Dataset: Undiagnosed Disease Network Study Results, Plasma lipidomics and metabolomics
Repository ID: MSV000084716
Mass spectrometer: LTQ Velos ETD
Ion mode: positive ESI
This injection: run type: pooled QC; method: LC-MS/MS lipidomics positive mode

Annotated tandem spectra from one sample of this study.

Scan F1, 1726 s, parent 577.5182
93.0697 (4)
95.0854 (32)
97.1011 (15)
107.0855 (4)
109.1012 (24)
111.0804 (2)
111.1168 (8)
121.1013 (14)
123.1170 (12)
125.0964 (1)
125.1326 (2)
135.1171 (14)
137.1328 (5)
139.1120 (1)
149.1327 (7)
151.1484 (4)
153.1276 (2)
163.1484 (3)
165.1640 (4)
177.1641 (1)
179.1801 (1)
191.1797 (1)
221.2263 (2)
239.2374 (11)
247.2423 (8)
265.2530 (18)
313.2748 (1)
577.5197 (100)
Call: Ion formula C37H69O4+; adduct and structure open. Likely class: Glycerolipids.
Fragment ions: 93.0697: C7H9+; 95.0854: C7H11+; 97.1011: C7H13+; 107.0855: C8H11+; 109.1012: C8H13+; 111.0804: C7H11O+; 111.1168: C8H15+; 121.1013: C9H13+; 123.1170: C9H15+; 125.1326: C9H17+; 135.1171: C10H15+; 137.1328: C10H17+; 139.1120: C9H15O+; 149.1327: C11H17+; 151.1484: C11H19+; 153.1276: C10H17O+; 163.1484: C12H19+; 165.1640: C12H21+; 177.1641: C13H21+; 221.2263: C16H29+; 239.2374: C16H31O+; 247.2423: C18H31+; 265.2530: C18H33O+; 577.5197: C37H69O4+ precursor

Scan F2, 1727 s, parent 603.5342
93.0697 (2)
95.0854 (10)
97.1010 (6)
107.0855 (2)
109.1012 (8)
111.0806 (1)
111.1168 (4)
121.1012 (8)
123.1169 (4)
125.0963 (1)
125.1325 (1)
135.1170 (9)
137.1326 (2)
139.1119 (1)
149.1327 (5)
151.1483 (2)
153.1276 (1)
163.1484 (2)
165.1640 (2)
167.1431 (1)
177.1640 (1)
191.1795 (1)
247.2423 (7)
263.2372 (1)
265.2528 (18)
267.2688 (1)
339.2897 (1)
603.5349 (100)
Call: Ion formula C39H71O4+; adduct and structure open.
Fragment ions: 93.0697: C7H9+; 95.0854: C7H11+; 97.1010: C7H13+; 107.0855: C8H11+; 109.1012: C8H13+; 111.0806: C7H11O+; 111.1168: C8H15+; 121.1012: C9H13+; 123.1169: C9H15+; 125.1325: C9H17+; 135.1170: C10H15+; 137.1326: C10H17+; 139.1119: C9H15O+; 149.1327: C11H17+; 151.1483: C11H19+; 153.1276: C10H17O+; 163.1484: C12H19+; 165.1640: C12H21+; 177.1640: C13H21+; 247.2423: C18H31+; 263.2372: C18H31O+; 265.2528: C18H33O+; 339.2897: C21H39O3+; 603.5349: C39H71O4+ precursor

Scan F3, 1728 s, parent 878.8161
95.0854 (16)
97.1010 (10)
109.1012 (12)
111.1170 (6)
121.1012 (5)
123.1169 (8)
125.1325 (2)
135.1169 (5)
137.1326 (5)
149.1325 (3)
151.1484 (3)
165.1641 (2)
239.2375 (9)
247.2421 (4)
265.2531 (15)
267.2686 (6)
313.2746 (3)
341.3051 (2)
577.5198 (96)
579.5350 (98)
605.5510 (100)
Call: triacylglycerol; TG 52:1; C55H104O6; [M+NH4]+. Sum composition; the individual chains are not resolved.
Fragment ions: 95.0854: C7H11+; 97.1010: C7H13+; 109.1012: C8H13+; 111.1170: C8H15+; 121.1012: C9H13+; 123.1169: C9H15+; 135.1169: C10H15+; 137.1326: C10H17+; 239.2375: C16H31O+; 247.2421: C18H31+; 265.2531: C18H33O+; 267.2686: C18H35O+; 577.5198: C37H69O4+; 579.5350: C37H71O4+; 605.5510: C39H73O4+

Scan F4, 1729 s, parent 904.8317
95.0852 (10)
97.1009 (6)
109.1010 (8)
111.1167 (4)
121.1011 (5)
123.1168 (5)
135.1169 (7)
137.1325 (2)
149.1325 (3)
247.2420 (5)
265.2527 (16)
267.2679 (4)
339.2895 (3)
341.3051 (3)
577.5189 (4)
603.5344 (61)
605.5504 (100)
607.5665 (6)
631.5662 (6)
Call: triacylglycerol; TG 54:2; C57H106O6; [M+NH4]+.
Fragment ions: 95.0852: C7H11+; 97.1009: C7H13+; 109.1010: C8H13+; 121.1011: C9H13+; 123.1168: C9H15+; 135.1169: C10H15+; 247.2420: C18H31+; 265.2527: C18H33O+; 267.2679: C18H35O+; 577.5189: C37H69O4+; 603.5344: C39H71O4+; 605.5504: C39H73O4+; 607.5665: C39H75O4+; 631.5662: C41H75O4+

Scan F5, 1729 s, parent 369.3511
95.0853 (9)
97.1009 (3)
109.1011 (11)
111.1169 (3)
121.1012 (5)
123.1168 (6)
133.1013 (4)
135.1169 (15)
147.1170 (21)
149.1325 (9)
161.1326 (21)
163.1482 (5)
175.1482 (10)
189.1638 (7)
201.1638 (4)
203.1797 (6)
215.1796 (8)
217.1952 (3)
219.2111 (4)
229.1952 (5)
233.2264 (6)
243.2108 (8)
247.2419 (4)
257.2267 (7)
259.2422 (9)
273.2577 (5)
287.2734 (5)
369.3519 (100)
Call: Ion formula C27H45+; adduct and structure open.
Fragment ions: 95.0853: C7H11+; 97.1009: C7H13+; 109.1011: C8H13+; 111.1169: C8H15+; 121.1012: C9H13+; 123.1168: C9H15+; 133.1013: C10H13+; 135.1169: C10H15+; 147.1170: C11H15+; 149.1325: C11H17+; 161.1326: C12H17+; 163.1482: C12H19+; 175.1482: C13H19+ loss of C14H26; 189.1638: C14H21+ loss of C13H24; 201.1638: C15H21+ loss of C12H24; 203.1797: C15H23+ loss of C12H22; 215.1796: C16H23+ loss of C11H22; 217.1952: C16H25+ loss of C11H20; 219.2111: C16H27+ loss of C11H18; 229.1952: C17H25+ loss of C10H20; 233.2264: C17H29+ loss of C10H16; 243.2108: C18H27+ loss of C9H18; 247.2419: C18H31+ loss of C9H14; 257.2267: C19H29+ loss of C8H16; 259.2422: C19H31+ loss of C8H14; 273.2577: C20H33+ loss of C7H12; 287.2734: C21H35+ loss of C6H10; 369.3519: C27H45+ precursor

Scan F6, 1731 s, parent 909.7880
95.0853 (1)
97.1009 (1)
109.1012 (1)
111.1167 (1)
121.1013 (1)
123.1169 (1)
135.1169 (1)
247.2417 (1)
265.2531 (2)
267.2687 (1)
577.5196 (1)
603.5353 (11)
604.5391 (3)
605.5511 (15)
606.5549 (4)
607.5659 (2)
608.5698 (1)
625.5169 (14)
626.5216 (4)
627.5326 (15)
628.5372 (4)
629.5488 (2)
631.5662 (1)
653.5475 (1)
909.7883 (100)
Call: C57H106NaO6+; most likely C57H106O6 as [M+Na]+. No structure assigned. Likely class: Glycerolipids.
Fragment ions: 95.0853: C7H11+; 97.1009: C7H13+; 109.1012: C8H13+; 123.1169: C9H15+; 265.2531: C18H33O+; 267.2687: C18H35O+; 603.5353: C39H71O4+; 605.5511: C39H73O4+; 625.5169: C39H70NaO4+; 653.5475: C41H74NaO4+; 909.7883: C57H106NaO6+ precursor

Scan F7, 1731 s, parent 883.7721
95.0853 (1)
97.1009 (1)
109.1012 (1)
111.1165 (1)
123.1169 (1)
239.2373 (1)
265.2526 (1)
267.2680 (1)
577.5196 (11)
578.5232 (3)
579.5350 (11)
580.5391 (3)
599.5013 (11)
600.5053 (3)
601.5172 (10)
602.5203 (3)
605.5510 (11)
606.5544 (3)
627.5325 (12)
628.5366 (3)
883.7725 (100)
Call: C55H104NaO6+; most likely C55H104O6 as [M+Na]+. No structure assigned. Likely class: Glycerolipids.
Fragment ions: 95.0853: C7H11+; 97.1009: C7H13+; 109.1012: C8H13+; 111.1165: C8H15+; 123.1169: C9H15+; 239.2373: C16H31O+; 265.2526: C18H33O+; 267.2680: C18H35O+; 577.5196: C37H69O4+; 599.5013: C37H68NaO4+; 605.5510: C39H73O4+; 627.5325: C39H72NaO4+; 883.7725: C55H104NaO6+ precursor

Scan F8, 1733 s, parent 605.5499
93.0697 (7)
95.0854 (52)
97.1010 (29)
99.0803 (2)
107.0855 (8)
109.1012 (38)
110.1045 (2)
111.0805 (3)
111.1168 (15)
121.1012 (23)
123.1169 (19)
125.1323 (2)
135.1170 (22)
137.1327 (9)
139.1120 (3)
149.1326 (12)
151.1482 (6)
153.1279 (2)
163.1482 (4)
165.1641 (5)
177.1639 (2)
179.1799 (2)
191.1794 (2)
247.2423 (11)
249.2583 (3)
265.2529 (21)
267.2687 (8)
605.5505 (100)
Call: Ion formula C39H73O4+; adduct and structure open. Likely class: Glycerolipids.
Fragment ions: 93.0697: C7H9+; 95.0854: C7H11+; 97.1010: C7H13+; 107.0855: C8H11+; 109.1012: C8H13+; 111.0805: C7H11O+; 111.1168: C8H15+; 121.1012: C9H13+; 123.1169: C9H15+; 135.1170: C10H15+; 137.1327: C10H17+; 139.1120: C9H15O+; 149.1326: C11H17+; 151.1482: C11H19+; 153.1279: C10H17O+; 163.1482: C12H19+; 165.1641: C12H21+; 247.2423: C18H31+; 249.2583: C18H33+; 265.2529: C18H33O+; 267.2687: C18H35O+; 605.5505: C39H73O4+ precursor

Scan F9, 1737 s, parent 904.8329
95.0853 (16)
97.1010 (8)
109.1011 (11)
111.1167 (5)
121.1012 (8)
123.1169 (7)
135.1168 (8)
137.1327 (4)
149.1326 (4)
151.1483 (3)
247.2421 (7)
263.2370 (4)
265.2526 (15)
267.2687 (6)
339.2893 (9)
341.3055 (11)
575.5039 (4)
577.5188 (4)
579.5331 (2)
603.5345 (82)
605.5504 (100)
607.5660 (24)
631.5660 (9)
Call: Level 3: TG 54:2 | C57H106O6 | [M+NH4]+.
Fragment ions: 95.0853: C7H11+; 97.1010: C7H13+; 109.1011: C8H13+; 111.1167: C8H15+; 121.1012: C9H13+; 123.1169: C9H15+; 135.1168: C10H15+; 149.1326: C11H17+; 247.2421: C18H31+; 265.2526: C18H33O+; 267.2687: C18H35O+; 339.2893: C21H39O3+; 341.3055: C21H41O3+; 577.5188: C37H69O4+; 603.5345: C39H71O4+; 605.5504: C39H73O4+; 607.5660: C39H75O4+; 631.5660: C41H75O4+

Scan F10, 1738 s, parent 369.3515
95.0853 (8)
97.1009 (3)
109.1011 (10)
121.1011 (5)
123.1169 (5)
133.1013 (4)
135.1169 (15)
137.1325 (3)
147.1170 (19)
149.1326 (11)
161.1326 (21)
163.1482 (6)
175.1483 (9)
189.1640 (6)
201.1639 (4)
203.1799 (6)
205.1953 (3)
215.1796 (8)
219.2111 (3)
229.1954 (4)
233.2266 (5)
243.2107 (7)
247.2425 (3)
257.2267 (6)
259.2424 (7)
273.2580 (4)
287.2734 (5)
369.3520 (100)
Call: Ion formula C27H45+; adduct and structure open. Likely class: Steroids and steroid derivatives.
Fragment ions: 95.0853: C7H11+; 97.1009: C7H13+; 109.1011: C8H13+; 121.1011: C9H13+; 123.1169: C9H15+; 133.1013: C10H13+; 135.1169: C10H15+; 137.1325: C10H17+; 147.1170: C11H15+; 149.1326: C11H17+; 161.1326: C12H17+; 163.1482: C12H19+; 175.1483: C13H19+ loss of C14H26; 189.1640: C14H21+ loss of C13H24; 201.1639: C15H21+ loss of C12H24; 203.1799: C15H23+ loss of C12H22; 205.1953: C15H25+ loss of C12H20; 215.1796: C16H23+ loss of C11H22; 219.2111: C16H27+ loss of C11H18; 229.1954: C17H25+ loss of C10H20; 233.2266: C17H29+ loss of C10H16; 243.2107: C18H27+ loss of C9H18; 247.2425: C18H31+ loss of C9H14; 257.2267: C19H29+ loss of C8H16; 259.2424: C19H31+ loss of C8H14; 273.2580: C20H33+ loss of C7H12; 287.2734: C21H35+ loss of C6H10; 369.3520: C27H45+ precursor

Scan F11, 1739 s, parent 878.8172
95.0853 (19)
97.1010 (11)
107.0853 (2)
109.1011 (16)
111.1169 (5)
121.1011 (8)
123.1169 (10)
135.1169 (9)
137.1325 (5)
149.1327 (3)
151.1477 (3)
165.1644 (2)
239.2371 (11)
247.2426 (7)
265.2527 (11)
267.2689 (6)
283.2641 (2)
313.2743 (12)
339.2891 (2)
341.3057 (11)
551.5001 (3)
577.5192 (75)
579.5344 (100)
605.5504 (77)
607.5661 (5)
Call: triacylglycerol; TG 52:1; C55H104O6; [M+NH4]+.
Fragment ions: 95.0853: C7H11+; 97.1010: C7H13+; 109.1011: C8H13+; 111.1169: C8H15+; 121.1011: C9H13+; 123.1169: C9H15+; 135.1169: C10H15+; 137.1325: C10H17+; 239.2371: C16H31O+; 247.2426: C18H31+; 265.2527: C18H33O+; 267.2689: C18H35O+; 313.2743: C19H37O3+; 341.3057: C21H41O3+; 577.5192: C37H69O4+; 579.5344: C37H71O4+; 605.5504: C39H73O4+; 607.5661: C39H75O4+

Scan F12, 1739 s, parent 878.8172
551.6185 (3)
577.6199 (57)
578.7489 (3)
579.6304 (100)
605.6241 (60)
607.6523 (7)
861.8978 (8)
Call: Ion formula C55H108NO6+; adduct and structure open. Likely class: Glycerolipids.
Fragment ions: 605.6241: C41H81O2+

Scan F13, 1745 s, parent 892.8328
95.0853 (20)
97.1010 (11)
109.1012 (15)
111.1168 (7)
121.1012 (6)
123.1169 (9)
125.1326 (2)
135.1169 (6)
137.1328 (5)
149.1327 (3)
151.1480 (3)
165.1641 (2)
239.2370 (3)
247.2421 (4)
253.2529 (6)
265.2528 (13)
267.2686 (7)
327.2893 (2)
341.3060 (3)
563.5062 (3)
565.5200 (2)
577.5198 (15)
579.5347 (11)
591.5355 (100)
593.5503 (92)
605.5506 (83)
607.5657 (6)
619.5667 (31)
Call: triacylglycerol; TG 53:1; C56H106O6; [M+NH4]+.
Fragment ions: 95.0853: C7H11+; 97.1010: C7H13+; 109.1012: C8H13+; 111.1168: C8H15+; 121.1012: C9H13+; 123.1169: C9H15+; 135.1169: C10H15+; 137.1328: C10H17+; 247.2421: C18H31+; 253.2529: C17H33O+; 265.2528: C18H33O+; 267.2686: C18H35O+; 577.5198: C37H69O4+; 579.5347: C37H71O4+; 591.5355: C38H71O4+; 593.5503: C38H73O4+; 605.5506: C39H73O4+; 607.5657: C39H75O4+; 619.5667: C40H75O4+

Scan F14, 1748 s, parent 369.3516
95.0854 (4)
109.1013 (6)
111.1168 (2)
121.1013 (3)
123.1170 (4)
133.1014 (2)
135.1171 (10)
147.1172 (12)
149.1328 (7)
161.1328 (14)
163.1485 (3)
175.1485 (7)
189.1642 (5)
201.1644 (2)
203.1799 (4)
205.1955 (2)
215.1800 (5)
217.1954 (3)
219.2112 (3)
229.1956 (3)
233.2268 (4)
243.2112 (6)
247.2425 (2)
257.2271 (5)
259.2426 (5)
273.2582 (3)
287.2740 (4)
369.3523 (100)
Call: Ion formula C27H45+; adduct and structure open.
Fragment ions: 95.0854: C7H11+; 109.1013: C8H13+; 111.1168: C8H15+; 121.1013: C9H13+; 123.1170: C9H15+; 133.1014: C10H13+; 135.1171: C10H15+; 147.1172: C11H15+; 149.1328: C11H17+; 161.1328: C12H17+; 163.1485: C12H19+; 175.1485: C13H19+ loss of C14H26; 189.1642: C14H21+ loss of C13H24; 201.1644: C15H21+ loss of C12H24; 203.1799: C15H23+ loss of C12H22; 205.1955: C15H25+ loss of C12H20; 215.1800: C16H23+ loss of C11H22; 217.1954: C16H25+ loss of C11H20; 219.2112: C16H27+ loss of C11H18; 229.1956: C17H25+ loss of C10H20; 233.2268: C17H29+ loss of C10H16; 243.2112: C18H27+ loss of C9H18; 247.2425: C18H31+ loss of C9H14; 257.2271: C19H29+ loss of C8H16; 259.2426: C19H31+ loss of C8H14; 273.2582: C20H33+ loss of C7H12; 287.2740: C21H35+ loss of C6H10; 369.3523: C27H45+ precursor

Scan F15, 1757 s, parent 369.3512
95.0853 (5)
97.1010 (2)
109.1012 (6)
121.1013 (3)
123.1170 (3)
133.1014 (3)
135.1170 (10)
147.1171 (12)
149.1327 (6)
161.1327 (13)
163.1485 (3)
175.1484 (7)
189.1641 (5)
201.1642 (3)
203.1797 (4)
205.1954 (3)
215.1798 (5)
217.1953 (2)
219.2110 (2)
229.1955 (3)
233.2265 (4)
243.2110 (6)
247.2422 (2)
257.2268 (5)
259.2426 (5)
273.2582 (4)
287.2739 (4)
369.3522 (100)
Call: Ion formula C27H45+; adduct and structure open. Likely class: Steroids and steroid derivatives.
Fragment ions: 95.0853: C7H11+; 97.1010: C7H13+; 109.1012: C8H13+; 121.1013: C9H13+; 123.1170: C9H15+; 133.1014: C10H13+; 135.1170: C10H15+; 147.1171: C11H15+; 149.1327: C11H17+; 161.1327: C12H17+; 163.1485: C12H19+; 175.1484: C13H19+ loss of C14H26; 189.1641: C14H21+ loss of C13H24; 201.1642: C15H21+ loss of C12H24; 203.1797: C15H23+ loss of C12H22; 205.1954: C15H25+ loss of C12H20; 215.1798: C16H23+ loss of C11H22; 217.1953: C16H25+ loss of C11H20; 219.2110: C16H27+ loss of C11H18; 229.1955: C17H25+ loss of C10H20; 233.2265: C17H29+ loss of C10H16; 243.2110: C18H27+ loss of C9H18; 247.2422: C18H31+ loss of C9H14; 257.2268: C19H29+ loss of C8H16; 259.2426: C19H31+ loss of C8H14; 273.2582: C20H33+ loss of C7H12; 287.2739: C21H35+ loss of C6H10; 369.3522: C27H45+ precursor

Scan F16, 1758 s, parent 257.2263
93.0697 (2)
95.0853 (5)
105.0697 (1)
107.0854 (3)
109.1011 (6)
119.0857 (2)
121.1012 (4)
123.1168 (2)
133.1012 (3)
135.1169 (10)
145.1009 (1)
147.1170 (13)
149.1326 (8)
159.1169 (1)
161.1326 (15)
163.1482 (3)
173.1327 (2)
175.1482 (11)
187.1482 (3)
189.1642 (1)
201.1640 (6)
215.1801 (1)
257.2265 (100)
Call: Ion formula C19H29+; adduct and structure open. Likely class: Steroids and steroid derivatives.
Fragment ions: 93.0697: C7H9+ loss of C12H20; 95.0853: C7H11+ loss of C12H18; 105.0697: C8H9+ loss of C11H20; 107.0854: C8H11+ loss of C11H18; 109.1011: C8H13+ loss of C11H16; 119.0857: C9H11+ loss of C10H18; 121.1012: C9H13+ loss of C10H16; 123.1168: C9H15+ loss of C10H14; 133.1012: C10H13+ loss of C9H16; 135.1169: C10H15+ loss of C9H14; 145.1009: C11H13+ loss of C8H16; 147.1170: C11H15+ loss of C8H14; 149.1326: C11H17+ loss of C8H12; 159.1169: C12H15+ loss of C7H14; 161.1326: C12H17+ loss of C7H12; 163.1482: C12H19+ loss of C7H10; 173.1327: C13H17+ loss of C6H12; 175.1482: C13H19+ loss of C6H10; 187.1482: C14H19+ loss of C5H10; 189.1642: C14H21+ loss of C5H8; 201.1640: C15H21+ loss of C4H8; 215.1801: C16H23+ loss of C3H6; 257.2265: C19H29+ precursor

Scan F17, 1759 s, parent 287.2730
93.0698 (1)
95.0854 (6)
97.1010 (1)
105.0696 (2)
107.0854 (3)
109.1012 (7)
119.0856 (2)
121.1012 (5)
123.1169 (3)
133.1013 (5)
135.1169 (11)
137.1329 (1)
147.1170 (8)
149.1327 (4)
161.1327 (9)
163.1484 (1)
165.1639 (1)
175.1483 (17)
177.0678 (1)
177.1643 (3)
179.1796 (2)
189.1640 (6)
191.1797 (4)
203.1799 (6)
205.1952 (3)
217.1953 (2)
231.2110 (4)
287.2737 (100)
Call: Ion formula C21H35+; adduct and structure open.
Fragment ions: 93.0698: C7H9+ loss of C14H26; 95.0854: C7H11+ loss of C14H24; 97.1010: C7H13+ loss of C14H22; 105.0696: C8H9+ loss of C13H26; 107.0854: C8H11+ loss of C13H24; 109.1012: C8H13+ loss of C13H22; 119.0856: C9H11+ loss of C12H24; 121.1012: C9H13+ loss of C12H22; 123.1169: C9H15+ loss of C12H20; 133.1013: C10H13+ loss of C11H22; 135.1169: C10H15+ loss of C11H20; 137.1329: C10H17+ loss of C11H18; 147.1170: C11H15+ loss of C10H20; 149.1327: C11H17+ loss of C10H18; 161.1327: C12H17+ loss of C9H18; 163.1484: C12H19+ loss of C9H16; 165.1639: C12H21+ loss of C9H14; 175.1483: C13H19+ loss of C8H16; 177.1643: C13H21+ loss of C8H14; 179.1796: C13H23+ loss of C8H12; 189.1640: C14H21+ loss of C7H14; 191.1797: C14H23+ loss of C7H12; 203.1799: C15H23+ loss of C6H12; 205.1952: C15H25+ loss of C6H10; 217.1953: C16H25+ loss of C5H10; 231.2110: C17H27+ loss of C4H8; 287.2737: C21H35+ precursor

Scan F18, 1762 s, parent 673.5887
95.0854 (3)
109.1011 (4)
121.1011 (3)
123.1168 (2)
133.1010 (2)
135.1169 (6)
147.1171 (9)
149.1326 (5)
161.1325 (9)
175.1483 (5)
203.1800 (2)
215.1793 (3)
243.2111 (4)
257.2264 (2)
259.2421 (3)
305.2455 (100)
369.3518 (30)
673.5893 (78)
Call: C45H78NaO2+; most likely C45H78O2 as [M+Na]+. No structure assigned. Likely class: Steroids and steroid derivatives.
Fragment ions: 135.1169: C10H15+; 147.1171: C11H15+; 149.1326: C11H17+; 161.1325: C12H17+; 175.1483: C13H19+; 305.2455: C18H34NaO2+; 369.3518: C27H45+; 673.5893: C45H78NaO2+ precursor

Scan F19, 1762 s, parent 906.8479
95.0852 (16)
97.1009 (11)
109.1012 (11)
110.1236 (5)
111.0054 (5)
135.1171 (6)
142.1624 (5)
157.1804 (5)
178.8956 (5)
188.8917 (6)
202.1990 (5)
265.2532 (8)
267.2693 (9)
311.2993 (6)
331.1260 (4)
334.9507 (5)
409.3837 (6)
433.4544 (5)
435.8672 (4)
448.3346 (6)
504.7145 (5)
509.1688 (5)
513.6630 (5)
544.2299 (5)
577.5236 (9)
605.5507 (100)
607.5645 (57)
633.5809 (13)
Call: [M+NH4]+ of TG 54:1, C57H108O6 (rule-based lipid annotation).
Fragment ions: 95.0852: C7H11+; 97.1009: C7H13+; 109.1012: C8H13+; 135.1171: C10H15+; 265.2532: C18H33O+; 267.2693: C18H35O+; 409.3837: C30H49+; 605.5507: C39H73O4+; 607.5645: C39H75O4+; 633.5809: C41H77O4+

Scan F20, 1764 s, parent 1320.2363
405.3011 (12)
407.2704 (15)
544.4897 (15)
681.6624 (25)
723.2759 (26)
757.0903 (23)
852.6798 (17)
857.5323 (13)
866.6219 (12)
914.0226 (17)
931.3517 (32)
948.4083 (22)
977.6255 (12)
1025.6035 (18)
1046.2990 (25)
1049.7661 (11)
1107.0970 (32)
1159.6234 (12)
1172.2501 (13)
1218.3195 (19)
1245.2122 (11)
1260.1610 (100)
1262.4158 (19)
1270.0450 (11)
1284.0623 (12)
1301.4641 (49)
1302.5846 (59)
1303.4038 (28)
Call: No confident match or formula.

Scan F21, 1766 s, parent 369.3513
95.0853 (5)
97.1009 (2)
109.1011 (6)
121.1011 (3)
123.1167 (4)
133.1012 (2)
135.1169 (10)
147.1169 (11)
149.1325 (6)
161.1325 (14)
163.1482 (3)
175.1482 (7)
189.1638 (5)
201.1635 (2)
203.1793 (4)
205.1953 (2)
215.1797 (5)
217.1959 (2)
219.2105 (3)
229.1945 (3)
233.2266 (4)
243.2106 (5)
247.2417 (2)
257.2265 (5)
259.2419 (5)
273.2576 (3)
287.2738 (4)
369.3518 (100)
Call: Ion formula C27H45+; adduct and structure open. Likely class: Steroids and steroid derivatives.
Fragment ions: 95.0853: C7H11+; 97.1009: C7H13+; 109.1011: C8H13+; 121.1011: C9H13+; 123.1167: C9H15+; 133.1012: C10H13+; 135.1169: C10H15+; 147.1169: C11H15+; 149.1325: C11H17+; 161.1325: C12H17+; 163.1482: C12H19+; 175.1482: C13H19+ loss of C14H26; 189.1638: C14H21+ loss of C13H24; 201.1635: C15H21+ loss of C12H24; 203.1793: C15H23+ loss of C12H22; 205.1953: C15H25+ loss of C12H20; 215.1797: C16H23+ loss of C11H22; 217.1959: C16H25+ loss of C11H20; 219.2105: C16H27+ loss of C11H18; 229.1945: C17H25+ loss of C10H20; 233.2266: C17H29+ loss of C10H16; 243.2106: C18H27+ loss of C9H18; 247.2417: C18H31+ loss of C9H14; 257.2265: C19H29+ loss of C8H16; 259.2419: C19H31+ loss of C8H14; 273.2576: C20H33+ loss of C7H12; 287.2738: C21H35+ loss of C6H10; 369.3518: C27H45+ precursor

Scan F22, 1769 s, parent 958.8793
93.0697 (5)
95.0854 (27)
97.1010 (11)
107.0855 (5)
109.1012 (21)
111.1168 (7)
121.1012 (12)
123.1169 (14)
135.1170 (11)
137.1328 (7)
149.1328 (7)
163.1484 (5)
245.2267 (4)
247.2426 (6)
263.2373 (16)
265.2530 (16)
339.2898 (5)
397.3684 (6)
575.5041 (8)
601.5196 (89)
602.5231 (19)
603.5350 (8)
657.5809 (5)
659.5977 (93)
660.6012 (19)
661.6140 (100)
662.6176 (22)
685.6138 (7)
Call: Lipid: TG 58:3 (C61H112O6, [M+NH4]+).
Fragment ions: 93.0697: C7H9+; 95.0854: C7H11+; 97.1010: C7H13+; 107.0855: C8H11+; 109.1012: C8H13+; 111.1168: C8H15+; 121.1012: C9H13+; 123.1169: C9H15+; 135.1170: C10H15+; 137.1328: C10H17+; 149.1328: C11H17+; 163.1484: C12H19+; 245.2267: C18H29+; 247.2426: C18H31+; 263.2373: C18H31O+; 265.2530: C18H33O+; 339.2898: C21H39O3+; 397.3684: C25H49O3+; 575.5041: C37H67O4+; 601.5196: C39H69O4+; 603.5350: C39H71O4+; 657.5809: C43H77O4+; 659.5977: C43H79O4+; 661.6140: C43H81O4+; 685.6138: C45H81O4+
